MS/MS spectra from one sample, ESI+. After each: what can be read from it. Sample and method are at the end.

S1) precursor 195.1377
55.018	4 [C3H3O+]
55.055	12 [C4H7+]
57.034	5 [C3H5O+]
67.055	60 [C5H7+]
69.070	15 [C5H9+]
71.049	9 [C4H7O+]
79.054	45 [C6H7+]
81.034	15 [C5H5O+]
81.070	100 [C6H9+]
83.049	29 [C5H7O+]
83.086	12 [C6H11+]
85.065	6 [C5H9O+]
91.054	27 [C7H7+]
93.070	78 [C7H9+]
95.049	21 [C6H7O+]
95.085	53 [C7H11+]
97.065	24 [C6H9O+ loss of C6H10O]
105.070	12 [C8H9+ loss of C4H10O2]
107.085	34 [C8H11+ loss of C4H8O2]
109.065	7 [C7H9O+ loss of C5H10O]
109.101	6 [C8H13+ loss of C4H6O2]
111.080	9 [C7H11O+ loss of C5H8O]
117.070	22 [C9H9+ loss of C3H10O2]
119.085	8 [C9H11+ loss of C3H8O2]
121.065	13 [C8H9O+ loss of C4H10O]
121.101	15 [C9H13+ loss of C3H6O2]
131.085	24 [C10H11+ loss of C2H8O2]
133.101	27 [C10H13+ loss of C2H6O2]
135.080	12 [C9H11O+ loss of C3H8O]
135.117	62 [C10H15+ loss of C2H4O2]
149.096	6 [C10H13O+ loss of C2H6O]
149.132	31 [C11H17+ loss of CH2O2]
159.117	37 [C12H15+ loss of 2 H2O]
167.070	9
177.127	29 [C12H17O+ loss of H2O]
195.138	51 [precursor]
Annotation: Composition C12H19O2+; not identified further. Estimated probability 1.00. Elutes at 5.6 min.

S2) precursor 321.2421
55.055	23 [C4H7+]
67.054	18 [C5H7+]
69.070	19 [C5H9+]
71.086	26 [C5H11+]
79.054	15 [C6H7+]
81.070	36 [C6H9+]
83.086	20 [C6H11+]
93.070	23 [C7H9+]
95.049	10 [C6H7O+]
95.085	33 [C7H11+]
97.101	43 [C7H13+]
99.080	14 [C6H11O+]
105.070	16 [C8H9+]
107.085	25 [C8H11+]
109.065	23 [C7H9O+]
109.101	22 [C8H13+]
119.086	15 [C9H11+]
121.101	18 [C9H13+]
123.080	14 [C8H11O+]
125.096	43 [C8H13O+]
131.085	12 [C10H11+]
133.101	16 [C10H13+]
135.080	11 [C9H11O+]
135.117	11 [C10H15+]
145.101	11 [C11H13+]
151.112	11 [C10H15O+]
165.127	45 [C11H17O+]
177.127	10 [C12H17O+]
189.112	15
227.059	18
237.149	24 [C14H21O3+ loss of C6H12]
245.069	44
261.222	28 [C18H29O+ loss of C2H4O2]
263.081	18
303.232	36 [C20H31O2+ loss of H2O]
321.242	100 [precursor]
Annotation: Composition C20H33O3+; not identified further. Estimated probability 1.00. Elutes at 5.6 min.

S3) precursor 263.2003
55.055	12 [C4H7+]
57.070	14 [C4H9+]
67.054	25 [C5H7+]
69.070	11 [C5H9+]
71.086	20 [C5H11+]
79.054	13 [C6H7+]
81.070	40 [C6H9+]
83.086	12 [C6H11+]
85.065	9 [C5H9O+]
91.054	13 [C7H7+]
93.070	23 [C7H9+]
95.049	45 [C6H7O+]
95.086	32 [C7H11+]
99.080	13 [C6H11O+]
105.070	13 [C8H9+]
107.086	18 [C8H11+]
109.064	10 [C7H9O+]
109.101	26 [C8H13+]
111.080	8 [C7H11O+]
119.085	19 [C9H11+]
121.101	16 [C9H13+]
123.080	9 [C8H11O+]
131.085	10 [C10H11+]
133.101	19 [C10H13+]
135.116	14 [C10H15+]
137.096	11 [C9H13O+]
147.117	14 [C11H15+]
149.132	9 [C11H17+]
151.112	100 [C10H15O+]
157.101	8
161.133	9 [C12H17+]
165.127	10 [C11H17O+ loss of C6H10O]
207.138	8 [C13H19O2+ loss of C4H8]
245.190	9 [C17H25O+ loss of H2O]
245.227	13
263.200	78 [precursor]
Annotation: Composition C17H27O2+; not identified further. Estimated probability 1.00. Elutes at 5.7 min.

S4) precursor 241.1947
55.055	3 [C4H7+]
57.070	12 [C4H9+]
67.054	4 [C5H7+]
69.070	5 [C5H9+]
71.086	3 [C5H11+]
79.054	5 [C6H7+]
81.070	6 [C6H9+]
83.086	2 [C6H11+]
93.070	3 [C7H9+]
95.085	3 [C7H11+]
97.065	2
97.101	2 [C7H13+]
105.070	3 [C8H9+]
107.085	3 [C8H11+]
109.101	2 [C8H13+]
117.070	11 [C9H9+]
121.101	6 [C9H13+]
127.112	4
129.070	10 [C10H9+]
131.085	12 [C10H11+]
135.116	2 [C10H15+]
139.111	3
143.085	13 [C11H11+ loss of C7H14]
145.101	3 [C11H13+ loss of C7H12]
147.116	6 [C11H15+ loss of C7H10]
157.101	11 [C12H13+ loss of C6H12]
159.117	5 [C12H15+ loss of C6H10]
161.132	4 [C12H17+ loss of C6H8]
171.117	18 [C13H15+ loss of C5H10]
173.132	32 [C13H17+ loss of C5H8]
185.097	2
185.132	26 [C14H17+ loss of C4H8]
199.148	23 [C15H19+ loss of C3H6]
213.163	3 [C16H21+ loss of C2H4]
223.169	4
241.195	100 [precursor]
Annotation: Composition C18H25+; not identified further. Estimated probability 0.99. Elutes at 5.7 min.

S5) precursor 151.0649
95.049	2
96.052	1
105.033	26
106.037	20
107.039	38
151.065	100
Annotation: Unassigned. Elutes at 5.9 min.

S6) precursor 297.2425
55.055	17 [C4H7+]
57.070	100 [C4H9+]
67.055	50 [C5H7+]
69.070	38 [C5H9+]
71.086	48 [C5H11+]
79.054	20 [C6H7+]
81.070	83 [C6H9+]
83.086	26 [C6H11+]
85.101	10 [C6H13+]
91.054	10 [C7H7+]
93.070	37 [C7H9+]
95.085	68 [C7H11+]
97.065	14 [C6H9O+]
97.101	25 [C7H13+]
99.080	8 [C6H11O+]
105.070	11 [C8H9+]
107.085	34 [C8H11+]
109.101	40 [C8H13+]
119.085	14 [C9H11+]
121.101	68 [C9H13+]
123.117	26 [C9H15+]
125.096	9 [C8H13O+]
127.112	38 [C8H15O+]
131.085	9 [C10H11+]
133.101	12 [C10H13+]
135.117	53 [C10H15+]
137.096	11 [C9H13O+]
139.111	11 [C9H15O+]
141.127	37 [C9H17O+]
147.117	11 [C11H15+]
149.132	10 [C11H17+]
173.133	10
233.227	14 [C17H29+ loss of CH2O2 + H2O]
243.210	11 [C18H27+ loss of 3 H2O]
261.221	26 [C18H29O+ loss of 2 H2O]
279.231	57 [C18H31O2+ loss of H2O]
Annotation: Composition C18H33O3+; not identified further. Estimated probability 1.00. Elutes at 5.9 min.

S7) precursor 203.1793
53.003	1
55.055	3 [C4H7+]
57.070	3 [C4H9+]
67.055	8 [C5H7+]
69.070	3 [C5H9+]
79.054	5 [C6H7+]
81.070	12 [C6H9+]
83.086	3 [C6H11+]
91.054	13 [C7H7+]
91.869	1
93.070	10 [C7H9+]
95.086	18 [C7H11+]
97.101	1 [C7H13+]
105.070	17 [C8H9+ loss of C7H14]
107.085	13 [C8H11+ loss of C7H12]
109.065	1
109.101	14 [C8H13+ loss of C7H10]
111.968	1
119.085	25 [C9H11+ loss of C6H12]
121.101	21 [C9H13+ loss of C6H10]
123.116	2 [C9H15+ loss of C6H8]
131.085	2 [C10H11+ loss of C5H12]
133.101	36 [C10H13+ loss of C5H10]
135.117	7 [C10H15+ loss of C5H8]
145.101	2 [C11H13+ loss of C4H10]
147.080	1
147.117	33 [C11H15+ loss of C4H8]
157.101	1
159.117	2 [C12H15+ loss of C3H8]
161.096	2
161.133	19 [C12H17+ loss of C3H6]
175.113	1
175.148	5 [C13H19+ loss of C2H4]
185.132	2
198.016	1
203.179	100 [precursor]
Annotation: Composition C15H23+; not identified further. Estimated probability 1.00. Elutes at 6.0 min.

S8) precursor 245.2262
55.055	6 [C4H7+]
57.034	2
57.070	7 [C4H9+]
67.055	12 [C5H7+]
69.070	6 [C5H9+]
71.086	3 [C5H11+]
79.054	10 [C6H7+]
81.070	17 [C6H9+]
83.086	6 [C6H11+]
91.054	17 [C7H7+]
93.070	13 [C7H9+]
95.085	19 [C7H11+]
97.101	13 [C7H13+]
105.070	20 [C8H9+]
107.085	14 [C8H11+]
109.101	12 [C8H13+]
119.085	25 [C9H11+]
121.101	18 [C9H13+]
123.117	6 [C9H15+]
125.096	13
133.101	35 [C10H13+]
135.117	9 [C10H15+]
137.132	4 [C10H17+]
145.101	2 [C11H13+]
147.117	26 [C11H15+ loss of C7H14]
149.133	10 [C11H17+ loss of C7H12]
161.132	23 [C12H17+ loss of C6H12]
163.148	12 [C12H19+ loss of C6H10]
175.148	16 [C13H19+ loss of C5H10]
177.164	2 [C13H21+ loss of C5H8]
185.133	2
189.112	13
189.164	11 [C14H21+ loss of C4H8]
203.179	5 [C15H23+ loss of C3H6]
217.195	2 [C16H25+ loss of C2H4]
245.226	100 [precursor]
Annotation: Composition C18H29+; not identified further. Estimated probability 1.00. Elutes at 6.0 min.

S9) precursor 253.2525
55.055	14 [C4H7+]
57.034	3
57.070	88 [C4H9+]
59.050	3
67.055	32 [C5H7+]
69.070	28 [C5H9+]
71.049	4
71.086	100 [C5H11+]
73.065	5 [C4H9O+]
79.054	4
81.070	85 [C6H9+]
83.086	25 [C6H11+]
85.065	6 [C5H9O+]
85.101	28 [C6H13+]
91.054	4
93.070	3
95.086	76 [C7H11+]
97.101	19 [C7H13+]
99.080	3
105.070	4
107.085	5 [C8H11+]
109.101	36 [C8H13+]
111.117	9 [C8H15+]
119.085	5
123.117	30 [C9H15+]
133.101	10
137.132	11 [C10H17+]
141.127	43 [C9H17O+]
147.117	4
151.111	3
155.143	28 [C10H19O+ loss of C7H14]
159.117	3
197.131	3
217.195	3
235.241	9 [C17H31+ loss of H2O]
253.252	32 [precursor]
Annotation: Composition C17H33O+; not identified further. Class: Fatty Acyls. Estimated probability 1.00. Elutes at 6.0 min.

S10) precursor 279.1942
55.055	8 [C4H7+]
57.070	36 [C4H9+]
67.055	63 [C5H7+]
69.070	17 [C5H9+]
71.086	29 [C5H11+]
79.054	15 [C6H7+]
81.070	100 [C6H9+]
83.086	14 [C6H11+]
93.070	30 [C7H9+]
95.085	90 [C7H11+]
97.101	8 [C7H13+]
105.070	7 [C8H9+]
107.085	28 [C8H11+]
109.101	40 [C8H13+]
119.085	9 [C9H11+]
121.101	31 [C9H13+]
123.080	7 [C8H11O+]
123.117	25 [C9H15+]
127.112	8 [C8H15O+]
131.085	11 [C10H11+]
133.101	9 [C10H13+]
135.080	8 [C9H11O+]
135.117	22 [C10H15+]
137.132	14 [C10H17+]
141.127	20 [C9H17O+]
145.101	8 [C11H13+]
149.096	11 [C10H13O+]
149.132	12 [C11H17+]
151.148	8 [C11H19+]
159.117	8 [C12H15+]
163.112	9 [C11H15O+]
173.132	8 [C13H17+]
177.128	7 [C12H17O+]
243.210	10
261.221	23
279.194	23 [precursor]
Annotation: Composition C17H27O3+; not identified further. Estimated probability 0.98. Elutes at 6.1 min.

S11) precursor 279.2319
55.055	8 [C4H7+]
57.070	50 [C4H9+]
67.055	66 [C5H7+]
69.070	18 [C5H9+]
71.086	25 [C5H11+]
79.054	15 [C6H7+]
81.070	100 [C6H9+]
83.086	15 [C6H11+]
93.070	32 [C7H9+]
95.085	89 [C7H11+]
97.065	7 [C6H9O+]
97.101	7 [C7H13+]
105.070	7 [C8H9+]
107.085	27 [C8H11+]
109.101	45 [C8H13+]
119.085	11 [C9H11+]
121.101	32 [C9H13+]
123.117	23 [C9H15+]
127.112	19 [C8H15O+]
131.085	11 [C10H11+]
133.101	8 [C10H13+]
135.080	8 [C9H11O+]
135.117	27 [C10H15+]
137.132	17 [C10H17+]
141.127	17 [C9H17O+]
145.101	9 [C11H13+]
147.117	8 [C11H15+]
149.096	12 [C10H13O+]
149.132	14 [C11H17+]
151.148	8 [C11H19+]
159.117	8
163.112	9 [C11H15O+]
173.132	9
243.211	11 [C18H27+ loss of 2 H2O]
261.221	22 [C18H29O+ loss of H2O]
279.231	74 [precursor]
Annotation: Composition C18H31O2+; not identified further. Estimated probability 1.00. Elutes at 6.1 min.

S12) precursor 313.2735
55.055	6 [C4H7+]
57.034	18 [C3H5O+]
57.070	56 [C4H9+]
67.055	10 [C5H7+]
69.070	11 [C5H9+]
71.086	48 [C5H11+]
79.054	2 [C6H7+]
81.070	33 [C6H9+]
83.086	19 [C6H11+]
85.065	3 [C5H9O+]
85.101	29 [C6H13+]
89.060	3
93.070	3 [C7H9+]
95.085	27 [C7H11+]
97.065	1
97.101	9 [C7H13+]
99.081	2
99.117	2
103.075	4 [C5H11O2+]
107.049	3 [C7H7O+]
107.085	3 [C8H11+]
109.101	18 [C8H13+]
111.117	2
119.085	2
121.101	2
123.080	2
123.117	7 [C9H15+]
125.096	1
131.085	1
133.101	2
135.116	2
137.132	2 [C10H17+]
159.117	5 [C12H15+]
239.237	5 [C16H31O+ loss of C3H6O2]
257.247	8 [C16H33O2+ loss of C3H4O]
313.273	100 [precursor]
Annotation: Composition C19H37O3+; not identified further. Class: Glycerolipids. Estimated probability 1.00. Elutes at 6.1 min.

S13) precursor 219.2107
55.055	7 [C4H7+]
57.070	7 [C4H9+]
67.055	17 [C5H7+]
69.070	14 [C5H9+]
71.086	4 [C5H11+]
79.054	16 [C6H7+]
81.070	33 [C6H9+]
83.086	9 [C6H11+]
85.101	1
91.054	7 [C7H7+]
93.070	36 [C7H9+]
95.049	2
95.086	32 [C7H11+]
97.101	7 [C7H13+]
105.070	5 [C8H9+]
107.049	2
107.085	40 [C8H11+]
109.101	20 [C8H13+]
111.117	2
119.086	3 [C9H11+]
121.101	52 [C9H13+ loss of C7H14]
123.117	13 [C9H15+ loss of C7H12]
131.085	6
133.101	3 [C10H13+ loss of C6H14]
135.117	54 [C10H15+ loss of C6H12]
137.132	9 [C10H17+ loss of C6H10]
141.000	1
145.101	3
149.132	46 [C11H17+ loss of C5H10]
151.148	2 [C11H19+ loss of C5H8]
159.116	3
163.148	29 [C12H19+ loss of C4H8]
177.164	9 [C13H21+ loss of C3H6]
191.179	2
201.164	3
219.211	100 [precursor]
Annotation: Composition C16H27+; not identified further. Estimated probability 1.00. Elutes at 6.2 min.

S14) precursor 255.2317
55.055	32 [C4H7+]
57.034	10 [C3H5O+]
57.070	100 [C4H9+]
67.055	38 [C5H7+]
69.070	66 [C5H9+]
71.086	82 [C5H11+]
79.054	31 [C6H7+]
81.070	90 [C6H9+]
83.086	64 [C6H11+]
85.065	13 [C5H9O+]
85.101	24 [C6H13+]
93.070	37 [C7H9+]
95.085	68 [C7H11+]
97.065	32 [C6H9O+]
97.101	47 [C7H13+]
99.081	11 [C6H11O+]
105.070	11 [C8H9+]
107.085	50 [C8H11+]
109.101	39 [C8H13+]
111.080	21 [C7H11O+]
111.117	16 [C8H15+]
113.096	15 [C7H13O+]
121.101	56 [C9H13+]
123.117	35 [C9H15+]
125.096	25 [C8H13O+]
135.117	53 [C10H15+]
139.112	20 [C9H15O+]
141.127	49 [C9H17O+]
149.133	43
153.127	13 [C10H17O+]
163.148	26
191.180	22 [C14H23+ loss of C2H8O2]
209.190	37 [C14H25O+ loss of C2H6O]
219.211	44 [C16H27+ loss of 2 H2O]
237.185	52
237.221	29 [C16H29O+ loss of H2O]
Annotation: Composition C16H31O2+; not identified further. Class: Fatty Acyls. Estimated probability 1.00. Elutes at 6.2 min.

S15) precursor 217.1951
55.055	5 [C4H7+]
57.034	1
57.070	4 [C4H9+]
67.054	10 [C5H7+]
69.070	5 [C5H9+]
71.086	1 [C5H11+]
79.054	7 [C6H7+]
81.070	15 [C6H9+]
83.086	4 [C6H11+]
91.054	16 [C7H7+]
93.070	12 [C7H9+]
95.085	16 [C7H11+]
97.101	4 [C7H13+]
105.070	18 [C8H9+]
107.085	11 [C8H11+]
109.101	14 [C8H13+]
117.070	1
119.085	26 [C9H11+ loss of C7H14]
121.101	19 [C9H13+ loss of C7H12]
123.117	8 [C9H15+ loss of C7H10]
125.096	2
131.085	2 [C10H11+ loss of C6H14]
133.101	36 [C10H13+ loss of C6H12]
135.117	22 [C10H15+ loss of C6H10]
137.132	2 [C10H17+ loss of C6H8]
145.101	1
147.117	29 [C11H15+ loss of C5H10]
149.132	4 [C11H17+ loss of C5H8]
157.101	1
159.116	2 [C12H15+ loss of C4H10]
161.096	1
161.132	29 [C12H17+ loss of C4H8]
175.148	15 [C13H19+ loss of C3H6]
189.164	5 [C14H21+ loss of C2H4]
199.148	1
217.195	100 [precursor]
Annotation: Composition C16H25+; not identified further. Estimated probability 1.00. Elutes at 6.2 min.

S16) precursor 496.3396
60.081	5 [C3H10N+]
86.096	19 [C5H12N+]
104.107	86 [C5H14NO+]
125.000	7 [C2H6O4P+]
184.073	100 [C5H15NO4P+]
313.273	3
478.329	6 [C24H49NO6P+ loss of H2O]
496.340	12 [precursor]
Annotation: Level 3: LPC 16:0 | C24H50NO7P | [M+H]+. Branching and the place of the chain on the backbone are not determined. Elutes at 6.3 min.

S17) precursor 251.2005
57.070	100 [C4H9+]
67.055	35 [C5H7+]
69.070	19 [C5H9+]
71.086	41 [C5H11+]
79.054	26 [C6H7+]
81.070	49 [C6H9+]
83.086	9 [C6H11+]
93.070	41 [C7H9+]
95.049	12 [C6H7O+]
95.085	36 [C7H11+]
99.080	9 [C6H11O+]
105.070	12 [C8H9+]
107.085	41 [C8H11+]
109.065	13 [C7H9O+]
109.101	32 [C8H13+]
121.101	31 [C9H13+]
123.117	20 [C9H15+]
127.112	49 [C8H15O+]
131.085	11 [C10H11+]
133.065	13 [C9H9O+]
133.101	10 [C10H13+]
135.080	20 [C9H11O+]
135.116	19 [C10H15+]
141.127	24 [C9H17O+]
149.096	22 [C10H13O+]
167.085	90
177.069	13
178.078	14
179.085	14
195.080	58
205.195	10 [C15H25+ loss of CH2O2]
215.179	26 [C16H23+ loss of 2 H2O]
223.075	78
233.059	16
233.190	31 [C16H25O+ loss of H2O]
251.201	68 [precursor]
Annotation: Composition C16H27O2+; not identified further. Estimated probability 0.99. Elutes at 6.3 min.

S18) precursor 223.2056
55.055	3 [C4H7+]
57.034	1 [C3H5O+]
57.070	12 [C4H9+]
67.055	18 [C5H7+]
69.070	5 [C5H9+]
71.049	1 [C4H7O+]
71.086	12 [C5H11+]
79.054	26 [C6H7+]
81.070	22 [C6H9+]
83.086	4 [C6H11+]
91.054	1 [C7H7+]
93.070	13 [C7H9+]
95.049	1 [C6H7O+]
95.085	13 [C7H11+]
97.101	2 [C7H13+]
99.080	2 [C6H11O+]
107.086	12 [C8H11+]
109.101	6 [C8H13+]
111.080	5 [C7H11O+]
121.101	10 [C9H13+]
123.080	1 [C8H11O+]
123.117	4 [C9H15+]
125.096	1 [C8H13O+ loss of C7H14]
135.117	5 [C10H15+ loss of C5H12O]
141.127	4 [C9H17O+ loss of C6H10]
145.101	2
149.133	2 [C11H17+ loss of C4H10O]
163.112	2
163.148	2 [C12H19+ loss of C3H8O]
167.086	6
169.158	1 [C11H21O+ loss of C4H6]
181.101	1
195.080	4
205.122	1
208.125	1
223.206	100 [precursor]
Annotation: Ion C15H27O+, likely [M+H]+ of C15H26O; structure open. Estimated probability 0.73. Elutes at 6.3 min.
Structure candidates for C15H26O [M+H]+, most likely first: nerolidol, C=CC(C)(O)CCC=C(C)CCC=C(C)C, p=0.11 | Bisabolol, CC(C)=CCCC(C)(O)C1CC=C(C)CC1, p=0.09 | other, p=0.80

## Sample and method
Source given for the study: environmental samples
Acquired on: Q Exactive
Sample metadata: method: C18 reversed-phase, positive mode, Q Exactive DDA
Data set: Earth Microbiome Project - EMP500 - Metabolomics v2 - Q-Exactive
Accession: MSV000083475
